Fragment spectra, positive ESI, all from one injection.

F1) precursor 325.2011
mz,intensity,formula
55.055,464,C4H7+
57.034,352,
67.055,599,C5H7+
69.071,238,C5H9+
79.055,497,C6H7+
81.071,359,C6H9+
83.086,220,C6H11+
91.055,311,C7H7+
93.070,372,C7H9+
95.050,233,C6H7O+
97.065,600,C6H9O+
97.102,350,C7H13+
105.070,173,C8H9+
107.050,224,C7H7O+
107.086,293,C8H11+
109.102,176,C8H13+
119.086,234,C9H11+
121.065,188,C8H9O+
125.060,172,C7H9O2+
125.096,298,C8H13O+
135.081,325,C9H11O+ loss of C9H18O4
159.081,628,C11H11O+ loss of C7H18O4
189.112,165,
233.154,343,
271.169,459,C18H23O2+ loss of 3 H2O
289.180,999,C18H25O3+ loss of 2 H2O
307.190,579,C18H27O4+ loss of H2O
325.201,358,precursor
Best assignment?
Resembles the [M+H-H2O]+ spectrum of FA 18:2;O3 (m/z 311.2217); the precursor differs by +O -H2. 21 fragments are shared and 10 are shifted. Ion formula C18H29O5+. The link is tentative. Energy setting: 27.5.

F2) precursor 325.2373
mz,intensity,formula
55.055,113,C4H7+
67.055,125,C5H7+
69.071,187,C5H9+
71.086,193,C5H11+
79.055,74,C6H7+
81.071,221,C6H9+
91.055,67,C7H7+
93.070,115,C7H9+
95.050,90,C6H7O+
95.086,181,C7H11+
97.065,58,C6H9O+
99.081,195,C6H11O+
105.070,90,C8H9+
107.086,103,C8H11+
109.065,246,C7H9O+
109.101,59,C8H13+
119.086,65,C9H11+
121.065,69,C8H9O+
121.101,67,C9H13+
139.112,60,C9H15O+ loss of C10H18O3
165.127,474,C11H17O+ loss of C8H16O3
177.127,67,
181.159,137,C12H21O+ loss of C7H12O3
261.221,223,C18H29O+ loss of CH2O2 + H2O
279.232,69,C18H31O2+ loss of CH2O2
289.216,497,C19H29O2+ loss of 2 H2O
307.226,999,C19H31O3+ loss of H2O
308.230,74,
Which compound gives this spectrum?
C19H33O4+; most likely C19H32O4 as [M+H]+. No structure assigned. Energy setting: 27.5.

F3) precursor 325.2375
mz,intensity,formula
55.055,604,C4H7+
67.055,936,C5H7+
69.071,471,C5H9+
79.055,519,C6H7+
81.071,999,C6H9+
83.050,188,C5H7O+
83.086,395,C6H11+
91.055,435,C7H7+
93.070,580,C7H9+
95.050,301,C6H7O+
95.086,579,C7H11+
105.070,420,C8H9+
107.086,503,C8H11+
109.102,545,C8H13+
119.086,204,C9H11+
121.101,258,C9H13+
131.086,192,C10H11+ loss of C9H22O4
133.101,640,C10H13+ loss of C9H20O4
135.117,186,C10H15+ loss of C9H18O4
145.101,197,C11H13+ loss of C8H20O4
149.096,179,C10H13O+ loss of C9H20O3
151.112,631,C10H15O+ loss of C9H18O3
163.112,196,C11H15O+ loss of C8H18O3
183.138,249,C11H19O2+ loss of C8H14O2
247.206,192,C17H27O+ loss of C2H6O3
275.201,824,C18H27O2+ loss of CH6O2
293.211,619,C18H29O3+ loss of CH4O
307.227,341,C19H31O3+ loss of H2O
Identity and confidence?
The ion is C19H33O4+. Energy setting: 27.5.

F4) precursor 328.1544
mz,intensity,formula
58.066,165,C3H8N+
59.050,187,C3H7O+
73.066,318,C4H9O+
85.029,29,
86.097,22,
98.985,727,
116.071,20,
117.091,48,C6H13O2+
131.106,33,
149.117,254,
167.086,20,
174.992,74,
176.989,29,
177.070,54,C14H9+ loss of C5H13NO4
195.081,25,
205.065,247,
223.075,364,C15H11O2+ loss of C4H11NO2
224.079,24,
233.060,194,C16H9O2+ loss of C3H13NO2
240.078,34,
251.070,999,C16H11O3+ loss of C3H11NO
252.074,59,
268.073,63,
283.096,831,C17H15O4+ loss of C2H7N
284.100,54,
328.154,774,precursor
What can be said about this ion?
The ion is C19H22NO4+. Energy setting: 27.5.

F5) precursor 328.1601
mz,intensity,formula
57.034,91,C3H5O+
57.071,86,C4H9+
61.029,20,
67.055,51,C5H7+
69.034,86,C4H5O+
71.050,33,
81.034,42,C5H5O+
85.029,148,C4H5O2+
85.065,152,C5H9O+
95.050,119,C6H7O+
97.029,108,C5H5O2+
98.985,348,
103.076,999,C5H11O2+
104.079,21,
109.029,35,
113.060,275,C6H9O2+
127.039,147,C6H7O3+
145.049,136,C6H9O4+ loss of C6H17NO5
149.081,294,C6H13O4+ loss of C6H13NO5
166.107,41,C6H16NO4+ loss of C6H10O5
174.992,27,
180.087,34,
231.087,35,
275.113,60,C12H19O7+ loss of 2 H2O + NH3
293.123,43,C12H21O8+ loss of H2O + NH3
Annotation?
C12H26NO9+; most likely C12H22O9 as [M+NH4]+. No structure assigned. Energy setting: 27.5.

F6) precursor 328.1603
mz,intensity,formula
57.034,61,C3H5O+
57.071,62,C4H9+
67.055,55,C5H7+
69.034,23,
71.050,20,
85.029,86,C4H5O2+
85.065,135,C5H9O+
95.050,97,C6H7O+
98.985,501,
103.076,999,C5H11O2+
113.060,238,C6H9O2+
149.081,317,C6H13O4+ loss of C6H13NO5
174.992,33,
Best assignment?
C12H26NO9+; most likely C12H22O9 as [M+NH4]+. No structure assigned. Energy setting: 27.5.

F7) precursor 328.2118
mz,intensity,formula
60.045,39,
67.055,59,C5H7+
68.050,35,
72.045,100,C3H6NO+
79.055,87,C6H7+
81.071,68,C6H9+
85.029,60,C4H5O2+
93.070,62,C7H9+
95.086,97,C7H11+
98.060,32,
98.985,905,
107.086,149,C8H11+
109.102,60,C8H13+
121.029,45,C7H5O2+
132.065,57,C5H10NO3+ loss of C12H20O2
134.081,68,C5H12NO3+ loss of C12H18O2
146.081,83,C6H12NO3+ loss of C11H18O2
149.132,93,C11H17+ loss of C6H13NO5
150.076,76,C5H12NO4+ loss of C12H18O
174.092,45,C11H12NO+ loss of C6H18O4
174.992,80,
176.989,38,
192.103,33,
210.112,217,C11H16NO3+ loss of C6H14O2
211.120,103,C11H17NO3+•
282.206,999,C16H28NO3+ loss of CH2O2
283.209,51,
328.212,808,precursor
What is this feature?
The ion is C17H30NO5+. Energy setting: 27.5.

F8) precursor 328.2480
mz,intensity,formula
55.055,74,C4H7+
57.034,176,C3H5O+
67.055,190,C5H7+
69.071,94,C5H9+
79.055,279,C6H7+
81.071,204,C6H9+
91.055,229,C7H7+
93.070,348,C7H9+
95.086,176,C7H11+
98.985,696,
105.070,271,C8H9+
107.086,235,C8H11+
117.070,83,C9H9+
119.086,327,C9H11+
121.101,123,C9H13+
131.086,133,C10H11+ loss of C8H23NO4
133.101,170,C10H13+ loss of C8H21NO4
145.101,101,C11H13+ loss of C7H21NO4
147.117,106,C11H15+ loss of C7H19NO4
159.117,159,C12H15+ loss of C6H19NO4
161.132,70,C12H17+ loss of C6H17NO4
174.993,76,
185.132,178,
203.143,132,
219.174,172,C15H23O+ loss of C3H11NO3
221.153,269,
257.190,188,C18H25O+ loss of H9NO3
275.200,999,C18H27O2+ loss of 2 H2O + NH3
Which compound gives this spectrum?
C18H34NO4+; most likely C18H30O4 as [M+NH4]+. No structure assigned. Energy setting: 27.5.

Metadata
Study organism: Rostellularia procumbens
Acquired on: Q Exactive
Dataset: Reference metabolome of Rostellularia procumbens, several tissues, redundant spectra removed
